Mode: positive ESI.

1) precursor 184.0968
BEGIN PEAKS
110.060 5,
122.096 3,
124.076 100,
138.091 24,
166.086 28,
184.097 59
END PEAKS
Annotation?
Composition C9H14NO3+; not identified further. Retention time: 4.1 min.
Assigned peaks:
  184.097 = precursor
  166.086 = C9H12NO2+
  138.091 = C8H12NO+
  124.076 = C7H10NO+
  110.060 = C6H8NO+

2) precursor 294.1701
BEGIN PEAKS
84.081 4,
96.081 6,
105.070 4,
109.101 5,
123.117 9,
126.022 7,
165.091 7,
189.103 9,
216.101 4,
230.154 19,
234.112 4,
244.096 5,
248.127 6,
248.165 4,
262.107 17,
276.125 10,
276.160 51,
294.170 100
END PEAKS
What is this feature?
Composition C16H24NO4+; not identified further. Retention time: 4.1 min.
Assigned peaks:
  294.170 = precursor
  276.160 = C16H22NO3+
  248.165 = C15H22NO2+
  248.127 = C14H18NO3+
  234.112 = C13H16NO3+
  230.154 = C15H20NO+
  216.101 = C13H14NO2+
  165.091 = C10H13O2+
  123.117 = C9H15+
  109.101 = C8H13+
  105.070 = C8H9+
  96.081 = C6H10N+
  84.081 = C5H10N+

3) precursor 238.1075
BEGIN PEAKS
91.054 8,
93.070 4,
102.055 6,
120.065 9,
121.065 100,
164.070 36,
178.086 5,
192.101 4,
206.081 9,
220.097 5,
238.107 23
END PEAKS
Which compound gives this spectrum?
Likely formula C12H15NO4 ([M+H]+, ion C12H16NO4+). Retention time: 4.1 min.
Ranked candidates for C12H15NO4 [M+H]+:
  CC(C(=O)O)C(=O)NCCc1ccc(O)cc1 (13%)
  4-[2-(4-hydroxyphenyl)ethylamino]-4-oxobutanoic acid, O=C(O)CCC(=O)NCCc1ccc(O)cc1 (3%)
  none of these (84%)
Assigned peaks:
  238.107 = precursor
  220.097 = C12H14NO3+
  206.081 = C11H12NO3+
  178.086 = C10H12NO2+
  164.070 = C9H10NO2+
  121.065 = C8H9O+
  120.065 = C4H10NO3+
  102.055 = C4H8NO2+
  93.070 = C7H9+
  91.054 = C7H7+

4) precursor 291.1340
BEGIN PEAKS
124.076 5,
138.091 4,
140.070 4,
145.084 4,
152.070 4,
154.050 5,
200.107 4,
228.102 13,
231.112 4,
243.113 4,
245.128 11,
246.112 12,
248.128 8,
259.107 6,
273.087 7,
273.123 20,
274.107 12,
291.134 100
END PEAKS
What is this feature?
Composition C15H19N2O4+; not identified further. Retention time: 4.1 min.
Assigned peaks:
  291.134 = precursor
  274.107 = C15H16NO4+
  273.123 = C15H17N2O3+
  259.107 = C14H15N2O3+
  248.128 = C14H18NO3+
  246.112 = C14H16NO3+
  245.128 = C14H17N2O2+
  243.113 = C14H15N2O2+
  231.112 = C13H15N2O2+
  228.102 = C14H14NO2+
  200.107 = C13H14NO+
  154.050 = C7H8NO3+
  152.070 = C8H10NO2+
  140.070 = C7H10NO2+
  138.091 = C8H12NO+
  124.076 = C7H10NO+

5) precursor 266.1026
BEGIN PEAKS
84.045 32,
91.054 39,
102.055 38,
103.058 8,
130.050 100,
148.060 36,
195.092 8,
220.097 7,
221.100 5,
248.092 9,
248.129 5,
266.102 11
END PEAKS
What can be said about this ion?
[M+H]+ of N-Phenylacetylglutamic acid (C13H15NO5); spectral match. O=C(O)CCC(NC(=O)Cc1ccccc1)C(=O)O. (Organic acids and derivatives > Carboxylic acids and derivatives). Retention time: 4.1 min.
Assigned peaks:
  266.102 = precursor
  220.097 = C12H14NO3+
  148.060 = C5H10NO4+ (*NC(CCC(=O)O)C(=O)O)
  130.050 = C5H8NO3+
  102.055 = C4H8NO2+
  91.054 = C7H7+ benzyl/tropylium
  84.045 = C4H6NO+

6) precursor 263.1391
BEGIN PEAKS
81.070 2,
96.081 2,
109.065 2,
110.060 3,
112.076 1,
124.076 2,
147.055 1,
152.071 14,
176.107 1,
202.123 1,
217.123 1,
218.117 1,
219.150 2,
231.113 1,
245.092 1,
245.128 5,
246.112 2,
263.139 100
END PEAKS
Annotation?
Ion formula probably C14H19N2O3+. This ion alone may not settle the call. Retention time: 4.2 min.
Assigned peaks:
  263.139 = precursor
  246.112 = C14H16NO3+
  245.128 = C14H17N2O2+
  231.113 = C13H15N2O2+
  219.150 = C13H19N2O+
  218.117 = C13H16NO2+
  202.123 = C13H16NO+
  176.107 = C11H14NO+
  152.071 = C8H10NO2+
  147.055 = C8H7N2O+
  124.076 = C7H10NO+
  112.076 = C6H10NO+
  110.060 = C6H8NO+
  109.065 = C7H9O+
  96.081 = C6H10N+
  81.070 = C6H9+

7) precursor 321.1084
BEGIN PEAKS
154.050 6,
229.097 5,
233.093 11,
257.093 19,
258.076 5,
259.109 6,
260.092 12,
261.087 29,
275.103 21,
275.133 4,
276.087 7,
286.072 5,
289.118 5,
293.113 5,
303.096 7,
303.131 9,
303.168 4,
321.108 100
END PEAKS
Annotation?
Composition C15H17N2O6+; not identified further. Retention time: 4.2 min.
Assigned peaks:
  321.108 = precursor
  293.113 = C14H17N2O5+
  286.072 = C15H12NO5+
  276.087 = C14H14NO5+
  275.103 = C14H15N2O4+
  261.087 = C13H13N2O4+
  260.092 = C14H14NO4+
  258.076 = C14H12NO4+
  233.093 = C12H13N2O3+
  229.097 = C13H13N2O2+
  154.050 = C7H8NO3+

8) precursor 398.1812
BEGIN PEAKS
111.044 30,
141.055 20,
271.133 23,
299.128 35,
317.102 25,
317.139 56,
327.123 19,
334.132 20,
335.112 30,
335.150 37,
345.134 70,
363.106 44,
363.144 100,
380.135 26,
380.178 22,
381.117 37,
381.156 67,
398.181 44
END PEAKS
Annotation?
Likely formula C19H24O8 ([M+NH4]+, ion C19H28NO8+). Retention time: 4.2 min.
Assigned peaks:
  398.181 = precursor
  363.144 = C19H23O7+
  345.134 = C19H21O6+
  335.112 = C17H19O7+
  327.123 = C19H19O5+
  317.139 = C18H21O5+
  317.102 = C17H17O6+
  299.128 = C18H19O4+
  271.133 = C17H19O3+
  141.055 = C7H9O3+
  111.044 = C6H7O2+

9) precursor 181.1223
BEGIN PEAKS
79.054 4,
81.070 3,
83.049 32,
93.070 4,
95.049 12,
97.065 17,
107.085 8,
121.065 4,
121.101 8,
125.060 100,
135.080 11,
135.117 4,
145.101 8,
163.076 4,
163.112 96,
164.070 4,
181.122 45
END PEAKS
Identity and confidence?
Likely formula C11H16O2 ([M+H]+, ion C11H17O2+). Retention time: 4.2 min.
Ranked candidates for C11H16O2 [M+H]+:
  3-methyl-1-(7-oxabicyclo[2.2.1]heptan-2-yl)but-2-en-1-one, CC(C)=CC(=O)C1CC2CCC1O2 (10%)
  2,2-dimethyl-5,6,7,8-tetrahydro-3H-chromen-4-one, CC1(C)CC(=O)C2=C(CCCC2)O1 (6%)
  CC(C)=CC(=O)CC1CCCC1=O (in silico) (3%)
  none of these (81%)
Assigned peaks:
  181.122 = precursor
  163.112 = C11H15O+
  145.101 = C11H13+
  135.080 = C9H11O+
  125.060 = C7H9O2+
  121.101 = C9H13+
  107.085 = C8H11+
  97.065 = C6H9O+
  95.049 = C6H7O+
  93.070 = C7H9+
  83.049 = C5H7O+
  79.054 = C6H7+

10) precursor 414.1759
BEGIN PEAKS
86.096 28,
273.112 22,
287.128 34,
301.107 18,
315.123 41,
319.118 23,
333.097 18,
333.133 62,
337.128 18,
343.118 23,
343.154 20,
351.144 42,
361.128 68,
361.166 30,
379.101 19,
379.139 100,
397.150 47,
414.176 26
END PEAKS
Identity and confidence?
Composition C19H28NO9+; not identified further. Retention time: 4.3 min.
Assigned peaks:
  414.176 = precursor
  397.150 = C19H25O9+
  379.139 = C19H23O8+
  361.128 = C19H21O7+
  351.144 = C18H23O7+
  343.118 = C19H19O6+
  337.128 = C17H21O7+
  333.133 = C18H21O6+
  333.097 = C17H17O7+
  319.118 = C17H19O6+
  315.123 = C18H19O5+
  301.107 = C17H17O5+
  287.128 = C17H19O4+
  273.112 = C16H17O4+

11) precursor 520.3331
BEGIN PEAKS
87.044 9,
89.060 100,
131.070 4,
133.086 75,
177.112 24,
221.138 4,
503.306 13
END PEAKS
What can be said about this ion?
undecaethylene glycol, C22H46O12, [M+NH4]+, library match (level 2). SMILES OCCOCCOCCOCCOCCOCCOCCOCCOCCOCCOCCO. (Organic oxygen compounds > Organooxygen compounds). Retention time: 4.3 min.
Assigned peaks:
  503.306 = C22H47O12+
  221.138 = C10H21O5+ (*CCOCCOCCOCCOCCO)
  177.112 = C8H17O4+ (*CCOCCOCCOCCO)
  133.086 = C6H13O3+ (*CCOCCOCCO)
  131.070 = C6H11O3+
  89.060 = C4H9O2+ (*CCOCCO)
  87.044 = C4H7O2+

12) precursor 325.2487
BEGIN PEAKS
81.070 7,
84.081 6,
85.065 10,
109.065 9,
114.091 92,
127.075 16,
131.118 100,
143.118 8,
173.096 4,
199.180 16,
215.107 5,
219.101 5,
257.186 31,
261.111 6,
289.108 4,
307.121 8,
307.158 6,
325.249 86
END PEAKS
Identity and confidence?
Composition C18H33N2O3+; not identified further. Retention time: 4.3 min.
Assigned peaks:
  325.249 = precursor
  257.186 = C13H25N2O3+
  199.180 = C11H23N2O+
  143.118 = C7H15N2O+
  131.118 = C6H15N2O+
  127.075 = C7H11O2+
  114.091 = C6H12NO+
  109.065 = C7H9O+
  85.065 = C5H9O+
  84.081 = C5H10N+
  81.070 = C6H9+

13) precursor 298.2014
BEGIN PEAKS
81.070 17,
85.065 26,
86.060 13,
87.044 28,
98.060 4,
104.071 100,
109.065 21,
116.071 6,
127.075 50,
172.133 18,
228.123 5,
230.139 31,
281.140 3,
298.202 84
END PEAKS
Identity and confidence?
Composition C16H28NO4+; not identified further. Retention time: 4.4 min.
Assigned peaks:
  298.202 = precursor
  230.139 = C11H20NO4+
  228.123 = C11H18NO4+
  172.133 = C9H18NO2+
  127.075 = C7H11O2+
  116.071 = C5H10NO2+
  109.065 = C7H9O+
  104.071 = C4H10NO2+
  87.044 = C4H7O2+
  86.060 = C4H8NO+
  85.065 = C5H9O+
  81.070 = C6H9+

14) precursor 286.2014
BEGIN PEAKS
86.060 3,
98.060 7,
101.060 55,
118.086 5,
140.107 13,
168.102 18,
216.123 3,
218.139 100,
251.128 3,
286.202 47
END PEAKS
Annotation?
Composition C15H28NO4+; not identified further. Retention time: 4.4 min.
Assigned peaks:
  286.202 = precursor
  218.139 = C10H20NO4+
  168.102 = C9H14NO2+
  140.107 = C8H14NO+
  118.086 = C5H12NO2+
  101.060 = C5H9O2+
  98.060 = C5H8NO+

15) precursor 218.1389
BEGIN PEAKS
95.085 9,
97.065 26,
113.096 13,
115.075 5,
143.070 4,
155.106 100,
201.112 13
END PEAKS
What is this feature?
Composition C10H20NO4+; not identified further. Retention time: 4.4 min.
Assigned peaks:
  201.112 = C10H17O4+
  155.106 = C9H15O2+
  143.070 = C7H11O3+
  115.075 = C6H11O2+
  113.096 = C7H13O+
  97.065 = C6H9O+
  95.085 = C7H11+

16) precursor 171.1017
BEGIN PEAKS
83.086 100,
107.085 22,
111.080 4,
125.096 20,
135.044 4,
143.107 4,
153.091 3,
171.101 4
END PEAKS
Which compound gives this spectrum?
Composition C9H15O3+; not identified further. Likely class: Lactones. Retention time: 4.4 min.
Assigned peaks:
  171.101 = precursor
  125.096 = C8H13O+
  107.085 = C8H11+
  83.086 = C6H11+

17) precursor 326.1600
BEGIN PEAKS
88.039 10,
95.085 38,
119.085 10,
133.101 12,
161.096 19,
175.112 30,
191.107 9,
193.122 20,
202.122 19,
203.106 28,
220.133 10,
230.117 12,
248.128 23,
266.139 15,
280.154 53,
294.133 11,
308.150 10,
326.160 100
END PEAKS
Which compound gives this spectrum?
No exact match. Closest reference: 3-Pyrrolidineacetic acid, 2-carboxy-4-[(1Z,3E,5R)-5-carboxy-1-methyl-1,3-hexadien-1-yl]-, (2S,3S,4S)-, CC(=CC=CC(C)C(=O)O)C1CNC(C(=O)O)C1CC(=O)O ([M+H]+ 312.1442), shifted by +14.0157 (+CH2). 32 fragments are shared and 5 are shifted. So [M+H]+ of C16H23NO6. Reads as one more CH2 (methylated form or homolog). Treat the relationship as a lead only. Retention time: 4.4 min.
Assigned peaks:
  326.160 = precursor
  308.150 = C16H22NO5+
  294.133 = C15H20NO5+
  280.154 = C15H22NO4+
  266.139 = C14H20NO4+
  248.128 = C14H18NO3+
  230.117 = C14H16NO2+
  220.133 = C13H18NO2+
  203.106 = C13H15O2+
  202.122 = C13H16NO+
  193.122 = C12H17O2+
  191.107 = C12H15O2+
  175.112 = C12H15O+
  161.096 = C11H13O+
  133.101 = C10H13+
  119.085 = C9H11+
  95.085 = C7H11+
  88.039 = C3H6NO2+

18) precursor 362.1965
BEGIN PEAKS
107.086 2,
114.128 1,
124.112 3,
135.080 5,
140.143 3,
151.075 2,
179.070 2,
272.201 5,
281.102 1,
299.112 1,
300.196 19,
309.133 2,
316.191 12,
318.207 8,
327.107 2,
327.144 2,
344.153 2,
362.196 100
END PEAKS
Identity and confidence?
Likely formula C20H27NO5 ([M+H]+, ion C20H28NO5+). Retention time: 4.4 min.
Assigned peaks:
  362.196 = precursor
  318.207 = C19H28NO3+
  316.191 = C19H26NO3+
  300.196 = C19H26NO2+
  272.201 = C18H26NO+
  179.070 = C10H11O3+
  151.075 = C9H11O2+
  140.143 = C9H18N+
  135.080 = C9H11O+
  124.112 = C8H14N+
  114.128 = C7H16N+
  107.086 = C8H11+

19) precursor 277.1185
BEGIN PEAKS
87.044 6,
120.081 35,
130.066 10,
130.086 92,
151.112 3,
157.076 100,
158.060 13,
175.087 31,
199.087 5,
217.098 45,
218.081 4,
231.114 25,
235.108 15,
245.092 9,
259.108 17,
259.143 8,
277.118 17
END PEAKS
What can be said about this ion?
Likely formula C14H16N2O4 ([M+H]+, ion C14H17N2O4+). Retention time: 4.4 min.
Ranked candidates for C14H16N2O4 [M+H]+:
  COC(=O)C1CC2(O)c3ccccc3NC2N1C(C)=O (14%)
  COC(=O)C(Cc1c(O)[nH]c2ccccc12)NC(C)=O (5%)
  methyl 2-acetamido-3-(1-hydroxyindol-3-yl)propanoate, COC(=O)C(Cc1cn(O)c2ccccc12)NC(C)=O (4%)
  none of these (77%)
Assigned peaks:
  277.118 = precursor
  259.108 = C14H15N2O3+
  245.092 = C13H13N2O3+
  235.108 = C12H15N2O3+
  231.114 = C13H15N2O2+
  217.098 = C12H13N2O2+
  199.087 = C12H11N2O+
  175.087 = C10H11N2O+
  158.060 = C10H8NO+
  157.076 = C10H9N2+
  130.086 = C6H12NO2+
  130.066 = C9H8N+
  120.081 = C8H10N+
  87.044 = C4H7O2+

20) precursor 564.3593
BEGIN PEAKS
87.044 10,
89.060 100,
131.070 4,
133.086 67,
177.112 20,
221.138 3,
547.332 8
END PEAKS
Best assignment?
C24H50O13, seen as [M+NH4]+. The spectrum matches dodecaethylene glycol, OCCOCCOCCOCCOCCOCCOCCOCCOCCOCCOCCOCCO (MSI level 2). Class: Organic oxygen compounds / Organooxygen compounds. Retention time: 4.5 min.
Assigned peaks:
  547.332 = C24H51O13+
  221.138 = C10H21O5+ (*CCOCCOCCOCCOCCO)
  177.112 = C8H17O4+ (*CCOCCOCCOCCO)
  133.086 = C6H13O3+ (*CCOCCOCCO)
  131.070 = C6H11O3+
  89.060 = C4H9O2+ (*CCOCCO)
  87.044 = C4H7O2+

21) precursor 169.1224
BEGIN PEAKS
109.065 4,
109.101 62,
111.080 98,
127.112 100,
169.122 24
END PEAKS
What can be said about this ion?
Composition C10H17O2+; not identified further. Retention time: 4.6 min.
Assigned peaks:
  169.122 = precursor
  127.112 = C8H15O+
  111.080 = C7H11O+
  109.101 = C8H13+

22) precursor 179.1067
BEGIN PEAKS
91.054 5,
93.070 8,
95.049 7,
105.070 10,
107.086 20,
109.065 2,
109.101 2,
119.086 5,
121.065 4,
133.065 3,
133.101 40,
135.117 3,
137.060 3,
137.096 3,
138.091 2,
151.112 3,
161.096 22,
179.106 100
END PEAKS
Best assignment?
Composition C11H15O2+; not identified further. Retention time: 4.6 min.
Assigned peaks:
  179.106 = precursor
  161.096 = C11H13O+
  151.112 = C10H15O+
  137.096 = C9H13O+
  137.060 = C8H9O2+
  135.117 = C10H15+
  133.101 = C10H13+
  133.065 = C9H9O+
  121.065 = C8H9O+
  119.086 = C9H11+
  109.101 = C8H13+
  109.065 = C7H9O+
  107.086 = C8H11+
  105.070 = C8H9+
  95.049 = C6H7O+
  93.070 = C7H9+
  91.054 = C7H7+

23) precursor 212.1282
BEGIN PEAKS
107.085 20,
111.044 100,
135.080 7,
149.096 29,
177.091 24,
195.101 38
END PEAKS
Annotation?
Likely formula C11H14O3 ([M+NH4]+, ion C11H18NO3+). Retention time: 4.6 min.
Assigned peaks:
  195.101 = C11H15O3+
  177.091 = C11H13O2+
  149.096 = C10H13O+
  135.080 = C9H11O+
  111.044 = C6H7O2+
  107.085 = C8H11+

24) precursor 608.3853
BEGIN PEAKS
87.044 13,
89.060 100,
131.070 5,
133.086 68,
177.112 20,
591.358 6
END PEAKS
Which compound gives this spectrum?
Level 3: C26H54O14 | [M+NH4]+ | HO-PEG13-OH or isomer | OCCOCCOCCOCCOCCOCCOCCOCCOCCOCCOCCOCCOCCO. Retention time: 4.6 min.
Assigned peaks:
  177.112 = C8H17O4+
  133.086 = C6H13O3+
  89.060 = C4H9O2+
  87.044 = C4H7O2+

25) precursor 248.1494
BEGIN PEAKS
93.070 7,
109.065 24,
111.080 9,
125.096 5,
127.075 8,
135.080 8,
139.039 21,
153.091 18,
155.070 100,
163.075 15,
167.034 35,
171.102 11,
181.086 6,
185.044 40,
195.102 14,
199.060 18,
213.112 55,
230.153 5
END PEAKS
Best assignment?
Likely formula C11H18O5 ([M+NH4]+, ion C11H22NO5+). Retention time: 4.6 min.
Assigned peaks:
  213.112 = C11H17O4+
  195.102 = C11H15O3+
  181.086 = C10H13O3+
  171.102 = C9H15O3+
  163.075 = C10H11O2+
  155.070 = C8H11O3+
  153.091 = C9H13O2+
  135.080 = C9H11O+
  127.075 = C7H11O2+
  125.096 = C8H13O+
  111.080 = C7H11O+
  109.065 = C7H9O+
  93.070 = C7H9+

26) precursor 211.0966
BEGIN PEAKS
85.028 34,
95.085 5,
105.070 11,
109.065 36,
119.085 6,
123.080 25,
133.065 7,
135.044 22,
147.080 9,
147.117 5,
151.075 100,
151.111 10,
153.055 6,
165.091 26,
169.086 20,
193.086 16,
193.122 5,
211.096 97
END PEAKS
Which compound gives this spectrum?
Likely formula C11H14O4 ([M+H]+, ion C11H15O4+). Retention time: 4.7 min.
Assigned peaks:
  211.096 = precursor
  193.086 = C11H13O3+
  169.086 = C9H13O3+
  165.091 = C10H13O2+
  153.055 = C8H9O3+
  151.075 = C9H11O2+
  147.080 = C10H11O+
  135.044 = C8H7O2+
  133.065 = C9H9O+
  123.080 = C8H11O+
  119.085 = C9H11+
  109.065 = C7H9O+
  105.070 = C8H9+
  95.085 = C7H11+
  85.028 = C4H5O2+

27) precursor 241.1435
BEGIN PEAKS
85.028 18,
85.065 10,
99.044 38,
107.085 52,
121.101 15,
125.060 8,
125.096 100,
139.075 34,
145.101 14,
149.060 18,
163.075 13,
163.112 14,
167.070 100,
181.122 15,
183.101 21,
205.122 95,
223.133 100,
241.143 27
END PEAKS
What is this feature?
Likely formula C13H20O4 ([M+H]+, ion C13H21O4+). Retention time: 4.7 min.
Assigned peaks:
  241.143 = precursor
  223.133 = C13H19O3+
  205.122 = C13H17O2+
  183.101 = C10H15O3+
  181.122 = C11H17O2+
  167.070 = C9H11O3+
  163.112 = C11H15O+
  163.075 = C10H11O2+
  145.101 = C11H13+
  139.075 = C8H11O2+
  125.096 = C8H13O+
  125.060 = C7H9O2+
  121.101 = C9H13+
  107.085 = C8H11+
  99.044 = C5H7O2+
  85.065 = C5H9O+
  85.028 = C4H5O2+

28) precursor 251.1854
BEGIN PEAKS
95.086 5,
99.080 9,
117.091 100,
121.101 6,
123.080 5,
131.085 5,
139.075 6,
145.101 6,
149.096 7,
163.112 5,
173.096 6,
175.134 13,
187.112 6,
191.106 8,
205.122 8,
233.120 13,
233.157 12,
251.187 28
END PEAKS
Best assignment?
Likely formula C12H26O5 ([M+H]+, ion C12H27O5+). Likely class: Organooxygen compounds. Retention time: 4.7 min.
Ranked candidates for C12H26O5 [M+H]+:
  Tetrapropylene glycol, CC(O)COC(C)COC(C)COC(C)CO (16%)
  3-[3-[3-(3-hydroxypropoxy)propoxy]propoxy]propan-1-ol, OCCCOCCCOCCCOCCCO (7%)
  CC(O)COC(C)COCC(C)OCC(C)O (6%)
  CC(O)COCC(C)OC(C)COCC(C)O (4%)
  none of these (67%)
Assigned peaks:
  251.187 = precursor
  163.112 = C11H15O+
  149.096 = C10H13O+
  131.085 = C10H11+
  123.080 = C8H11O+
  121.101 = C9H13+
  117.091 = C6H13O2+
  99.080 = C6H11O+
  95.086 = C7H11+

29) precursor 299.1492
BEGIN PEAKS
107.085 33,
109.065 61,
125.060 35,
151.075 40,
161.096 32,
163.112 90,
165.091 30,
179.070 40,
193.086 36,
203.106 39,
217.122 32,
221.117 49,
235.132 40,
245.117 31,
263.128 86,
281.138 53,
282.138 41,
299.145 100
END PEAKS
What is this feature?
No confident match or formula. Retention time: 4.7 min.

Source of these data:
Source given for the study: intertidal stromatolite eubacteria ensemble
MS platform: Q Exactive
Sample: method: C18 reverse phase, positive ESI, Q Exactive; site: S9; extract: methanol (100%); material: pool water (dissolved organic matter); setting: marine water
Title: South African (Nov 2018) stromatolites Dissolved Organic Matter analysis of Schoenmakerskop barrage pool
